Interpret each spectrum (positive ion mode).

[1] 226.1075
55.0547 = 2.6 C4H7+; 70.0337 = 2.4; 82.0651 = 5.2 C5H8N+; 83.0264 = 2.2; 83.0494 = 3.7 C5H7O+; 89.1007 = 2.4; 101.0595 = 5.4 C5H9O2+; 126.0544 = 19.0 C6H8NO2+; 157.0609 = 11.6; 166.0862 = 2.8 C9H12NO2+ (loss of C2H4O2); 167.8101 = 2.3; 202.1290 = 2.4; 208.0973 = 2.6 C11H14NO3+ (loss of H2O); 226.1073 = 100.0 C11H16NO4+ (precursor)
Interpretation: Composition C11H16NO4+; not identified further. Retention 34 s.

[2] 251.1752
63.9704 = 1.1; 151.1231 = 13.3 C9H15N2+; 232.9285 = 2.9; 251.1750 = 100.0 C14H23N2O2+ (precursor)
Interpretation: Composition C14H23N2O2+; not identified further. Retention 118 s.

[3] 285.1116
107.0491 = 9.5 C7H7O+; 119.0492 = 5.8 C8H7O+; 207.0790 = 10.8; 225.0905 = 100.0 C15H13O2+ (loss of C2H4O2); 249.0905 = 5.7 C17H13O2+ (loss of 2 H2O); 267.1016 = 10.8 C17H15O3+ (loss of H2O)
Interpretation: Composition C17H17O4+; not identified further. Retention 199 s.

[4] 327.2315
51.0609 = 7.3; 52.9179 = 6.2; 57.0586 = 6.4; 68.9942 = 6.4; 83.0819 = 7.6; 105.0699 = 9.6 C8H9+; 109.0203 = 7.2; 157.1027 = 9.3; 159.1168 = 11.3 C12H15+; 251.1783 = 10.1; 253.1949 = 57.6 C19H25+ (loss of C3H6O2); 309.2207 = 11.4 C22H29O+ (loss of H2O); 310.2219 = 6.9; 327.2335 = 100.0 C22H31O2+ (precursor)
Interpretation: Composition C22H31O2+; not identified further. Retention 230 s.
Structure candidates, most likely first: 30% Testosterone propionate, CCC(=O)OC1CCC2C3CCC4=CC(=O)CCC4(C)C3CCC12C as [M+H-H2O]+; 8% CCOC(=O)C(CC)CC=CCC1(C)C=CC2(C=CCC=C2)C=C1 as [M+H]+; 6% CCOC(=O)C=C(C)C=CCC1(c2ccc(CC)c(CC)c2)CC1 as [M+H]+; 56% not listed

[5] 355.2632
81.0698 = 9.3 C6H9+; 95.0856 = 7.6 C7H11+; 105.0695 = 4.6 C8H9+; 121.1004 = 8.5 C9H13+; 147.1169 = 6.6 C11H15+; 159.1167 = 10.2 C12H15+; 337.2537 = 6.1; 355.2621 = 100.0 C24H35O2+ (precursor)
Interpretation: Composition C24H35O2+; not identified further. Retention 234 s.
Structure candidates, most likely first: 6% CC12CCC(O)CC1=CC(=O)C1C2CCC2(C)C(C3=CCCC3)CCC12 as [M+H]+; 4% CC(CCC(=O)O)C1CCC2C3=CCC4=CCCCC4(C)C3=CCC21C as [M+H]+; 4% 3beta,6beta-Dihydroxychol-4-en-24-oic Acid, CC(CCC(=O)O)C1CCC2C3CC(O)C4=CC(O)CCC4(C)C3CCC12C as [M+H-2H2O]+; 86% not listed

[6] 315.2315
81.0701 = 16.0 C6H9+; 85.0648 = 7.9 C5H9O+; 93.0698 = 12.9 C7H9+; 95.0855 = 16.4 C7H11+; 107.0854 = 16.6 C8H11+; 121.1011 = 11.4 C9H13+; 131.0855 = 7.7 C10H11+; 135.1163 = 7.9 C10H15+; 145.1009 = 33.1 C11H13+; 147.1167 = 22.3 C11H15+; 157.1007 = 16.0 C12H13+; 159.1163 = 23.0 C12H15+; 161.1320 = 15.2 C12H17+; 173.1323 = 15.5 C13H17+; 185.1326 = 12.0 C14H17+; 279.2101 = 19.1 C21H27+ (loss of 2 H2O); 297.2205 = 74.6 C21H29O+ (loss of H2O); 315.2313 = 100.0 C21H31O2+ (precursor)
Interpretation: Composition C21H31O2+; not identified further. Class: Steroids and steroid derivatives. Retention 240 s.
Structure candidates for C21H30O2 [M+H]+, most likely first: 24% CC(=O)C1CCC2=C3CC=C4CC(O)CCC4(C)C3CCC21C; 76% not listed

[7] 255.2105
81.0699 = 2.7 C6H9+; 95.0854 = 5.7 C7H11+; 105.0698 = 2.2 C8H9+; 107.0853 = 2.5 C8H11+; 109.1011 = 2.7 C8H13+; 119.0856 = 2.1 C9H11+; 121.1007 = 2.1 C9H13+; 131.0851 = 2.4 C10H11+; 133.1012 = 5.2 C10H13+; 145.1011 = 8.3 C11H13+; 147.1168 = 8.6 C11H15+; 159.1165 = 10.6 C12H15+ (loss of C7H12); 161.1326 = 2.2 C12H17+ (loss of C7H10); 173.1322 = 12.8 C13H17+ (loss of C6H10); 185.1316 = 3.3 C14H17+ (loss of C5H10); 199.1498 = 4.9; 213.1641 = 5.0 C16H21+ (loss of C3H6); 255.2103 = 100.0 C19H27+ (precursor)
Interpretation: Composition C19H27+; not identified further. Class: Steroids and steroid derivatives. Retention 243 s.

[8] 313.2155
85.0649 = 8.5 C5H9O+; 93.0698 = 6.5 C7H9+; 119.0858 = 12.2 C9H11+; 131.0853 = 5.6 C10H11+; 145.1014 = 9.7 C11H13+; 157.1014 = 5.6 C12H13+; 159.1173 = 10.0 C12H15+; 171.1175 = 9.1 C13H15+; 173.1331 = 6.0 C13H17+; 183.1180 = 7.2; 199.1476 = 9.2 C15H19+; 211.1493 = 6.8; 225.1640 = 5.9 C17H21+ (loss of C4H8O2); 248.9000 = 6.9; 253.1951 = 22.0 C19H25+ (loss of C2H4O2); 271.2047 = 7.5 C19H27O+ (loss of C2H2O); 295.2052 = 6.5 C21H27O+ (loss of H2O); 313.2151 = 100.0 C21H29O2+ (precursor)
Interpretation: Composition C21H29O2+; not identified further. Class: Steroids and steroid derivatives. Retention 260 s.

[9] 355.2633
81.0699 = 16.8 C6H9+; 93.0698 = 9.6 C7H9+; 95.0854 = 9.7 C7H11+; 105.0698 = 13.3 C8H9+; 107.0854 = 11.3 C8H11+; 109.1012 = 7.8 C8H13+; 119.0854 = 6.3 C9H11+; 131.0853 = 8.6 C10H11+; 133.1010 = 10.6 C10H13+; 135.1167 = 10.0 C10H15+; 145.1008 = 11.4 C11H13+; 147.1167 = 10.7 C11H15+; 159.1167 = 15.8 C12H15+; 161.1324 = 10.1 C12H17+; 199.1478 = 11.7 C15H19+; 213.1637 = 12.0 C16H21+; 337.2514 = 7.1 C24H33O+ (loss of H2O); 355.2649 = 100.0 C24H35O2+ (precursor)
Interpretation: Composition C24H35O2+; not identified further. Class: Steroids and steroid derivatives. Retention 262 s.

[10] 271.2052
93.0696 = 3.7 C7H9+; 95.0857 = 4.9 C7H11+; 95.8540 = 3.9; 109.1009 = 5.7 C8H13+; 147.1166 = 17.4 C11H15+; 155.0864 = 5.4 C12H11+; 157.1008 = 6.9 C12H13+; 159.1168 = 7.7 C12H15+; 171.1166 = 3.9 C13H15+; 173.1327 = 5.5 C13H17+ (loss of C6H10O); 233.2717 = 4.7; 253.1948 = 39.1 C19H25+ (loss of H2O); 271.2050 = 100.0 C19H27O+ (precursor)
Interpretation: Composition C19H27O+; not identified further. Class: Steroids and steroid derivatives. Retention 263 s.

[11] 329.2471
81.0700 = 10.2 C6H9+; 93.0697 = 14.8 C7H9+; 95.0854 = 17.8 C7H11+; 107.0855 = 26.7 C8H11+; 109.1013 = 16.5 C8H13+; 119.0856 = 15.5 C9H11+; 121.1010 = 23.1 C9H13+; 135.1171 = 26.2 C10H15+; 145.1012 = 17.6 C11H13+; 147.1170 = 28.2 C11H15+; 149.1324 = 27.0 C11H17+; 159.1168 = 16.1 C12H15+; 161.1322 = 53.8 C12H17+; 173.1323 = 30.2 C13H17+; 175.1483 = 26.3 C13H19+; 255.2103 = 95.2 C19H27+ (loss of C3H6O2); 311.2355 = 18.0; 329.2471 = 100.0 C22H33O2+ (precursor)
Interpretation: Composition C22H33O2+; not identified further. Class: Steroids and steroid derivatives. Retention 267 s.

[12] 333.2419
81.0700 = 13.5 C6H9+; 93.0697 = 19.8 C7H9+; 95.0854 = 13.3 C7H11+; 105.0700 = 28.7 C8H9+; 107.0854 = 38.8 C8H11+; 109.1013 = 32.7 C8H13+; 131.0858 = 11.0 C10H11+; 145.1019 = 20.5 C11H13+; 147.1165 = 91.1 C11H15+; 159.1163 = 10.5 C12H15+; 161.1331 = 23.9 C12H17+; 173.1327 = 24.1 C13H17+; 255.2108 = 12.3; 285.2206 = 12.9; 297.2203 = 29.3 C21H29O+ (loss of 2 H2O); 303.2325 = 11.8; 315.2315 = 60.0 C21H31O2+ (loss of H2O); 333.2422 = 100.0 C21H33O3+ (precursor)
Interpretation: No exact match. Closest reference: Deoxycholic acid, CC(CCC(=O)O)C1CCC2C3CCC4CC(O)CCC4(C)C3CC(O)C12C ([M+H-H2O]+ 375.2894), shifted by -42.0470 (-C3H6). Ion formula C21H33O3+. The formula is firmer than the structure. Retention 270 s.

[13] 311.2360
50.9351 = 3.2; 81.0703 = 4.9 C6H9+; 95.0853 = 4.0 C7H11+; 105.0696 = 5.1 C8H9+; 186.1104 = 5.1; 199.1477 = 4.9 C15H19+; 213.1636 = 5.1 C16H21+ (loss of C6H10O); 253.1961 = 22.3; 255.2090 = 5.3; 260.8076 = 5.4; 283.2419 = 7.3 C21H31+ (loss of CO); 293.2260 = 23.0 C22H29+ (loss of H2O); 311.2368 = 100.0 C22H31O+ (precursor)
Interpretation: Composition C22H31O+; not identified further. Retention 278 s.
Structure candidates for C22H34O3 [M+H-2H2O]+, most likely first: 14% CC(C=O)C1CCC2C3C(O)C=C4CC(O)CCC4(C)C3CCC12C; 7% 3Beta-Hydroxy-23,24-Bisnorchol-5-Enic Acid, CC(C(=O)O)C1CCC2C3CC=C4CC(O)CCC4(C)C3CCC12C; 6% CC12CCC(O)C=C1CCC1C2CCC2(C)C1CCC21CCC(O)O1; 4% CC1C(O)OC2CC3C4CC=C5CC(O)CCC5(C)C4CCC3(C)C21; 69% not listed

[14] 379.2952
67.0550 = 5.6 C5H7+; 72.0810 = 68.0 C4H10N+; 79.0265 = 6.3; 81.0702 = 13.8 C6H9+; 95.0856 = 8.0 C7H11+; 128.1293 = 8.0; 136.9596 = 6.6; 147.0805 = 10.1 C10H11O+; 234.2139 = 7.8; 255.1740 = 8.4; 344.2585 = 48.8 C22H34NO2+ (loss of H2O + NH3); 361.2846 = 100.0 C22H37N2O2+ (loss of H2O); 362.2872 = 15.1; 379.2979 = 48.0 C22H39N2O3+ (precursor)
Interpretation: C22H39N2O3+; most likely C22H38N2O3 as [M+H]+. No structure assigned. Retention 280 s.

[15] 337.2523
67.0070 = 3.6; 89.8887 = 4.1; 95.0034 = 3.9; 95.0852 = 4.3 C7H11+; 101.9920 = 4.3; 121.1008 = 4.7 C9H13+; 135.1171 = 5.7 C10H15+; 143.0848 = 5.6 C11H11+; 145.1016 = 4.8 C11H13+; 159.1168 = 15.9 C12H15+; 185.1310 = 5.6; 199.1470 = 5.0 C15H19+; 211.1480 = 5.4 C16H19+; 223.1486 = 5.4 C17H19+; 225.1639 = 6.2 C17H21+; 241.1582 = 6.2 C17H21O+ (loss of C7H12); 319.2415 = 22.9 C24H31+ (loss of H2O); 337.2531 = 100.0 C24H33O+ (precursor)
Interpretation: Tentative composition C24H33O+. Class: Steroids and steroid derivatives. Retention 284 s.

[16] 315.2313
95.0855 = 13.6 C7H11+; 107.0855 = 10.9 C8H11+; 109.1013 = 7.9 C8H13+; 119.0854 = 8.6 C9H11+; 121.1014 = 8.8 C9H13+; 123.0804 = 6.7 C8H11O+; 133.1011 = 11.3 C10H13+; 135.1167 = 7.0 C10H15+; 145.1008 = 9.6 C11H13+; 147.1164 = 10.8 C11H15+; 159.1169 = 8.2 C12H15+; 161.1324 = 8.0 C12H17+; 185.1324 = 6.5 C14H17+; 187.1485 = 7.2 C14H19+; 255.2104 = 27.2 C19H27+ (loss of C2H4O2); 273.2212 = 14.6 C19H29O+ (loss of C2H2O); 297.2206 = 31.9 C21H29O+ (loss of H2O); 315.2312 = 100.0 C21H31O2+ (precursor)
Interpretation: Composition C21H31O2+; not identified further. Class: Steroids and steroid derivatives. Retention 286 s.
Structure candidates, most likely first: 37% 5beta-pregn-11-ene-3,20-dione, CC(=O)C1CCC2C3CCC4CC(=O)CCC4(C)C3C=CC12C as [M+H]+; 4% 5beta-dihydrodeoxycorticosterone, CC12CCC(=O)CC1CCC1C2CCC2(C)C(C(=O)CO)CCC12 as [M+H-H2O]+; 59% not listed

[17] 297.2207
85.0648 = 14.7 C5H9O+; 95.0857 = 12.0 C7H11+; 107.0853 = 8.3 C8H11+; 121.1012 = 10.8 C9H13+; 145.1012 = 6.3 C11H13+; 157.1014 = 6.4 C12H13+; 159.1165 = 11.3 C12H15+; 171.1169 = 15.4 C13H15+; 183.1168 = 6.9 C14H15+; 197.1319 = 6.5 C15H17+; 223.1480 = 9.9 C17H19+ (loss of C4H10O); 232.9286 = 11.9; 239.1785 = 7.8 C18H23+ (loss of C3H6O); 241.1582 = 6.7 C17H21O+ (loss of C4H8); 250.9380 = 7.7; 253.1943 = 9.0 C19H25+ (loss of C2H4O); 279.2101 = 15.6 C21H27+ (loss of H2O); 297.2205 = 100.0 C21H29O+ (precursor)
Interpretation: Composition C21H29O+; not identified further. Class: Steroids and steroid derivatives. Retention 286 s.

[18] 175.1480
81.0701 = 9.7 C6H9+ (loss of C7H10); 91.0538 = 5.3 C7H7+ (loss of C6H12); 93.0700 = 12.2 C7H9+ (loss of C6H10); 95.0851 = 5.8 C7H11+ (loss of C6H8); 105.0700 = 9.2 C8H9+ (loss of C5H10); 107.0852 = 5.3 C8H11+ (loss of C5H8); 119.0856 = 45.6 C9H11+ (loss of C4H8); 132.0809 = 6.5; 133.1010 = 31.6 C10H13+ (loss of C3H6); 133.9274 = 7.6; 141.8712 = 5.0; 147.1170 = 10.3 C11H15+ (loss of C2H4); 151.9375 = 35.4; 175.1478 = 100.0 C13H19+ (precursor)
Interpretation: Composition C13H19+; not identified further. Retention 298 s.

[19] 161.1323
81.0703 = 10.9 C6H9+ (loss of C6H8); 84.9602 = 6.7; 91.0546 = 23.4 C7H7+ (loss of C5H10); 95.0856 = 4.8 C7H11+ (loss of C5H6); 105.0698 = 41.9 C8H9+ (loss of C4H8); 114.8595 = 4.3; 119.0856 = 57.5 C9H11+ (loss of C3H6); 119.9573 = 10.5; 124.8881 = 4.9; 133.1011 = 33.1 C10H13+ (loss of C2H4); 137.9681 = 4.5; 138.0338 = 5.6; 146.1440 = 4.7; 161.1327 = 100.0 C12H17+ (precursor)
Interpretation: Composition C12H17+; not identified further. Retention 299 s.

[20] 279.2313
67.0545 = 94.3 C5H7+; 69.0699 = 10.0 C5H9+; 80.9481 = 18.4; 81.0699 = 100.0 C6H9+; 82.0729 = 6.5; 85.0651 = 6.1 C5H9O+; 93.0698 = 15.2 C7H9+; 95.0856 = 90.9 C7H11+; 109.1013 = 30.3 C8H13+; 123.1168 = 15.9 C9H15+; 135.1164 = 9.3 C10H15+; 137.1319 = 9.5 C10H17+; 147.1172 = 8.1 C11H15+; 149.1322 = 9.4 C11H17+; 193.2133 = 7.6; 279.2323 = 47.6 C18H31O2+ (precursor)
Interpretation: Composition C18H31O2+; not identified further. Class: Fatty Acyls. Retention 299 s.

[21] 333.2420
85.0648 = 27.8 C5H9O+; 93.0699 = 27.5 C7H9+; 95.0855 = 60.4 C7H11+; 107.0855 = 64.0 C8H11+; 109.1012 = 42.4 C8H13+; 119.0851 = 33.3 C9H11+; 121.1011 = 47.9 C9H13+; 133.1012 = 29.7 C10H13+; 135.1169 = 26.6 C10H15+; 145.1009 = 24.9 C11H13+; 147.1167 = 97.0 C11H15+; 161.1320 = 39.7 C12H17+; 173.1322 = 24.1 C13H17+; 175.1475 = 30.5 C13H19+; 255.2110 = 34.6 C19H27+ (loss of C2H6O3); 297.2212 = 61.4 C21H29O+ (loss of 2 H2O); 315.2316 = 100.0 C21H31O2+ (loss of H2O); 333.2418 = 36.8 C21H33O3+ (precursor)
Interpretation: C21H33O3+; most likely C21H32O3 as [M+H]+. No structure assigned. Retention 302 s.
Structure candidates for C21H32O3 [M+H]+, most likely first: 24% Alfaxalone, CC(=O)C1CCC2C3CCC4CC(O)CCC4(C)C3C(=O)CC12C; 6% CC(=O)C1CCC2C3CCC4CCC(O)CC4(C)C3C(=O)CC12C; 5% CC(=O)C1CCC2C3CCC4CCCC(O)C4(C)C3C(=O)CC12C; 5% CC(=O)C1CCC2C3CCC4CC(O)C(=O)CC4(C)C3CCC12C; 3% CC(=O)C1CCC2(C)C(CCC3C4CCC(=O)OC4(C)CCC32)C1 (in silico); 57% not listed

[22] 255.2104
95.0856 = 3.8 C7H11+; 105.0697 = 2.9 C8H9+; 107.0857 = 3.0 C8H11+; 109.1010 = 9.4 C8H13+; 119.0857 = 2.9 C9H11+; 133.1010 = 4.8 C10H13+; 145.1009 = 4.7 C11H13+; 147.1169 = 13.7 C11H15+; 157.1011 = 3.8 C12H13+ (loss of C7H14); 159.1168 = 15.7 C12H15+ (loss of C7H12); 161.1320 = 2.9 C12H17+ (loss of C7H10); 171.1170 = 5.0 C13H15+ (loss of C6H12); 173.1327 = 12.4 C13H17+ (loss of C6H10); 185.1322 = 5.3 C14H17+ (loss of C5H10); 199.1481 = 11.4 C15H19+ (loss of C4H8); 213.1648 = 2.6; 232.9276 = 4.1; 255.2105 = 100.0 C19H27+ (precursor)
Interpretation: Composition C19H27+; not identified further. Class: Steroids and steroid derivatives. Retention 304 s.
Structure candidates for C19H30O2 [M+H-2H2O]+, most likely first: 10% CC12C=CCC1C1C(O)CC3CC(O)CCC3(C)C1CC2; 90% not listed

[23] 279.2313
55.0546 = 10.8 C4H7+; 67.0546 = 57.2 C5H7+; 69.0702 = 15.6 C5H9+; 79.0543 = 14.2 C6H7+; 81.0700 = 94.5 C6H9+; 83.0856 = 10.6 C6H11+; 93.0698 = 27.0 C7H9+; 95.0855 = 100.0 C7H11+; 107.0854 = 24.2 C8H11+; 109.1012 = 53.3 C8H13+; 121.1011 = 27.1 C9H13+; 123.1166 = 25.8 C9H15+; 135.1167 = 23.3 C10H15+; 137.1323 = 13.2 C10H17+; 147.1165 = 13.2 C11H15+; 149.1326 = 12.2 C11H17+; 261.2211 = 23.5 C18H29O+ (loss of H2O); 279.2318 = 74.3 C18H31O2+ (precursor)
Interpretation: Composition C18H31O2+; not identified further. Class: Fatty Acyls. Retention 317 s.

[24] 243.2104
81.0700 = 6.9 C6H9+; 95.0855 = 8.8 C7H11+; 105.0698 = 6.9 C8H9+; 107.0855 = 5.3 C8H11+; 109.1010 = 9.8 C8H13+; 119.0854 = 7.5 C9H11+; 121.1010 = 13.8 C9H13+; 131.0855 = 10.3 C10H11+; 133.1012 = 12.0 C10H13+; 135.1168 = 11.9 C10H15+; 145.1009 = 11.0 C11H13+ (loss of C7H14); 147.1169 = 16.9 C11H15+ (loss of C7H12); 149.1326 = 5.8 C11H17+ (loss of C7H10); 159.1169 = 8.5 C12H15+ (loss of C6H12); 161.1324 = 23.3 C12H17+ (loss of C6H10); 173.1323 = 11.5 C13H17+ (loss of C5H10); 187.1480 = 11.0 C14H19+ (loss of C4H8); 243.2105 = 100.0 C18H27+ (precursor)
Interpretation: Composition C18H27+; not identified further. Retention 318 s.

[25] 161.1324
55.0549 = 2.5 C4H7+; 67.0546 = 4.1 C5H7+ (loss of C7H10); 78.9307 = 4.1; 79.0546 = 5.0 C6H7+ (loss of C6H10); 81.0702 = 13.4 C6H9+ (loss of C6H8); 91.0545 = 15.6 C7H7+ (loss of C5H10); 93.0700 = 4.7 C7H9+ (loss of C5H8); 96.8608 = 2.7; 105.0698 = 43.1 C8H9+ (loss of C4H8); 119.0855 = 45.0 C9H11+ (loss of C3H6); 119.9574 = 6.4; 120.0895 = 3.5; 133.1013 = 37.2 C10H13+ (loss of C2H4); 138.0339 = 3.7; 149.8313 = 2.6; 161.1325 = 100.0 C12H17+ (precursor)
Interpretation: Composition C12H17+; not identified further. Retention 322 s.

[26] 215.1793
81.0699 = 4.4 C6H9+; 93.0618 = 2.7; 93.0691 = 4.0 C7H9+; 95.0852 = 4.4 C7H11+; 105.0699 = 7.7 C8H9+; 107.0857 = 5.5 C8H11+; 119.0856 = 12.5 C9H11+ (loss of C7H12); 131.0858 = 5.0 C10H11+ (loss of C6H12); 133.1013 = 7.6 C10H13+ (loss of C6H10); 133.9271 = 5.1; 145.1018 = 12.0 C11H13+ (loss of C5H10); 151.9382 = 16.7; 157.0262 = 4.1; 159.1170 = 19.5 C12H15+ (loss of C4H8); 173.1324 = 5.6 C13H17+ (loss of C3H6); 215.1794 = 100.0 C16H23+ (precursor)
Interpretation: Composition C16H23+; not identified further. Retention 323 s.

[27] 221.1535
81.0700 = 15.0 C6H9+; 93.0699 = 15.9 C7H9+; 95.0854 = 8.9 C7H11+; 105.0698 = 16.7 C8H9+; 107.0854 = 36.9 C8H11+; 119.0855 = 20.3 C9H11+; 121.1010 = 6.7 C9H13+; 133.1010 = 11.2 C10H13+ (loss of C4H8O2); 156.9695 = 8.9; 159.1167 = 18.9 C12H15+ (loss of C2H6O2); 161.0964 = 6.6 C11H13O+ (loss of C3H8O); 161.1324 = 100.0 C12H17+ (loss of C2H4O2); 162.1360 = 7.3; 165.0910 = 9.4 C10H13O2+ (loss of C4H8); 175.1479 = 16.6 C13H19+ (loss of CH2O2); 185.1325 = 17.7 C14H17+ (loss of 2 H2O); 203.1430 = 35.6 C14H19O+ (loss of H2O); 221.1533 = 64.9 C14H21O2+ (precursor)
Interpretation: Composition C14H21O2+; not identified further. Retention 344 s.

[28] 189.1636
68.8994 = 5.1; 81.0700 = 9.3 C6H9+; 95.0857 = 9.5 C7H11+ (loss of C7H10); 95.9835 = 5.3; 105.0697 = 25.3 C8H9+ (loss of C6H12); 119.0852 = 35.7 C9H11+ (loss of C5H10); 121.1009 = 7.4 C9H13+ (loss of C5H8); 130.0335 = 5.2; 133.1012 = 37.9 C10H13+ (loss of C4H8); 147.1167 = 21.3 C11H15+ (loss of C3H6); 148.0866 = 6.5; 149.0234 = 20.4; 189.1636 = 100.0 C14H21+ (precursor)
Interpretation: Composition C14H21+; not identified further. Retention 380 s.

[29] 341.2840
81.0699 = 17.0 C6H9+; 85.0648 = 10.0 C5H9O+; 95.0856 = 14.7 C7H11+; 107.0855 = 9.6 C8H11+; 109.1011 = 15.0 C8H13+; 121.1010 = 11.6 C9H13+; 133.1012 = 10.9 C10H13+; 135.1170 = 17.8 C10H15+; 147.1169 = 9.9 C11H15+; 149.1328 = 13.5 C11H17+; 159.1167 = 17.6 C12H15+; 161.1328 = 12.0 C12H17+; 187.1487 = 12.0 C14H19+; 213.1635 = 18.3 C16H21+; 227.1794 = 10.1 C17H23+; 323.2730 = 71.8 C24H35+ (loss of H2O); 324.2759 = 11.6; 341.2839 = 100.0 C24H37O+ (precursor)
Interpretation: Composition C24H37O+; not identified further. Class: Steroids and steroid derivatives. Retention 393 s.
Structure candidates, most likely first: 4% CC(CCC=O)C1CCC2C3CCC4CC(O)CCC4(C)C3=CCC12C as [M+H-H2O]+; 3% CC(=O)CCCC1CCC2C3CC=C4CC(O)CCC4(C)C3CCC12C as [M+H-H2O]+; 3% Lithocholic acid, CC(CCC(=O)O)C1CCC2C3CCC4CC(O)CCC4(C)C3CCC12C as [M+H-2H2O]+; 90% not listed

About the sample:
Sample origin: Rattus norvegicus
Acquired on: Q Exactive
Study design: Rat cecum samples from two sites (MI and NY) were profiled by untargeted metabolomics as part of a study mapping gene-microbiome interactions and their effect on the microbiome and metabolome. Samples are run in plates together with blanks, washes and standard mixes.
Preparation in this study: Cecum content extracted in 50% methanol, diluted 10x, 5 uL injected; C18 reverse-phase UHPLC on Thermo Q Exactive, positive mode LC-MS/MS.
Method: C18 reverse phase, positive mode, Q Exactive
Setting: site NY
Extract: 50% MeOH
Material: cecum
Dataset: CMI - SEED - Cecum Metabolomics
